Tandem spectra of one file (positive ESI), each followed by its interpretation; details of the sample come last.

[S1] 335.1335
71.011 (int. 108)
73.028 (int. 113) [C3H5O2+]
85.029 (int. 415) [C4H5O2+]
95.012 (int. 121)
99.007 (int. 150) [C4H3O3+]
101.024 (int. 444) [C4H5O3+]
103.040 (int. 186)
103.074 (int. 164) [C5H11O2+]
113.023 (int. 765) [C5H5O3+]
131.033 (int. 344) [C5H7O4+]
141.017 (int. 417) [C6H5O4+]
159.027 (int. 157)
159.102 (int. 1000) [C8H15O3+]
189.009 (int. 128)
Result: Ion formula C14H23O9+; adduct and structure open. (p = 1.00). RT = 155 s

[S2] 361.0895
119.049 (int. 175) [C8H7O+]
142.998 (int. 67)
147.044 (int. 727) [C9H7O2+]
148.048 (int. 203)
161.011 (int. 57)
165.053 (int. 73)
169.026 (int. 167) [C9H6NaO2+]
179.030 (int. 72)
197.042 (int. 107) [C7H10NaO5+]
215.053 (int. 349) [C7H12NaO6+]
231.012 (int. 75)
315.090 (int. 55)
343.078 (int. 129) [C16H16NaO7+]
361.090 (int. 1000) [C16H18NaO8+ (precursor)]
Result: Formula C16H18O8, ion [M+Na]+. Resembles 1,3,4-trihydroxy-5-[(E)-3-(4-hydroxyphenyl)prop-2-enoyl]oxycyclohexane-1-carboxylic acid (O=C(C=Cc1ccc(O)cc1)OC1CC(O)(C(=O)O)CC(O)C1O) but not peak for peak; possibly an isomer. Class: Organic oxygen compounds / Organooxygen compounds. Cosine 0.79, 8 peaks. RT = 164 s

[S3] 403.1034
123.044 (int. 237) [C7H7O2+]
139.039 (int. 568) [C7H7O3+]
147.044 (int. 84) [C9H7O2+]
151.039 (int. 1000) [C8H7O3+]
152.042 (int. 74)
163.040 (int. 110) [C9H7O3+]
165.055 (int. 131) [C9H9O3+]
181.049 (int. 70) [C9H9O4+]
191.033 (int. 93) [C10H7O4+]
205.049 (int. 101) [C11H9O4+]
233.044 (int. 110) [C12H9O5+]
251.055 (int. 488) [C12H11O6+]
252.057 (int. 72)
263.056 (int. 77) [C13H11O6+]
Result: Ion C20H19O9+, likely [M+H]+ of C20H18O9; structure open. (p = 0.96). RT = 174 s.
Ranked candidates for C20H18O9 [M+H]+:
O=C1COC(Cc2c(O)cc(O)c3c2OC(c2ccc(O)c(O)c2)C(O)C3)=C1O, p=0.15
O=C1COC(Cc2c(O)cc3c(c2O)CC(O)C(c2ccc(O)c(O)c2)O3)=C1O, p=0.10
none of these, p=0.75

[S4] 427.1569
123.044 (int. 46) [C7H7O2+]
163.110 (int. 48) [C9H16NaO+]
185.042 (int. 68) [C6H10NaO5+]
202.112 (int. 61)
203.053 (int. 282) [C6H12NaO6+]
265.105 (int. 199) [C12H18NaO5+]
427.156 (int. 1000) [C18H28NaO10+ (precursor)]
Result: Ion C18H28NaO10+, likely [M+Na]+ of C18H28O10; structure open. (p = 0.97). RT = 193 s.
Ranked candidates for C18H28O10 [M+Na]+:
CC(=CC=CCC(C)C(CC(=O)O)OC1OC(CO)C(O)C(O)C1O)C(=O)O, p=0.09
COc1cc(C(O)C(C)OC2OC(CO)C(O)C(O)C2O)cc(OC)c1OC, p=0.04
none of these, p=0.87

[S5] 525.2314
147.044 (int. 59) [C9H7O2+]
173.133 (int. 49) [C13H17+]
333.080 (int. 35)
335.097 (int. 226) [C13H19O10+]
525.231 (int. 1000) [C24H38NaO11+ (precursor)]
Result: Ion C24H38NaO11+, likely [M+Na]+ of C24H38O11; structure open. (p = 0.91). RT = 198 s.
Ranked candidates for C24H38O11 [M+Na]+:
CC(=O)C=CC1=C(C)CC(OC2OC(COC3OCC(O)(CO)C3O)C(O)C(O)C2O)CC1(C)C, p=0.11
Eriojaposide A, CC1=CC(=O)CC(C)(C)C1C=CC(C)OC1OC(COC2OCC(O)C(O)C2O)C(O)C(O)C1O, p=0.10
CC(=O)C=CC1=C(C)C(OC2OC(COC3OC(CO)C(O)C3O)C(O)C(O)C2O)CCC1(C)C, p=0.04
none of these, p=0.75

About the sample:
Source given for the study: food metagenome
MS platform: maXis
Run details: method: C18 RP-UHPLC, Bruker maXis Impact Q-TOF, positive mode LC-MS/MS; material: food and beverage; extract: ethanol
Project: Global Foodomics dataset 3500
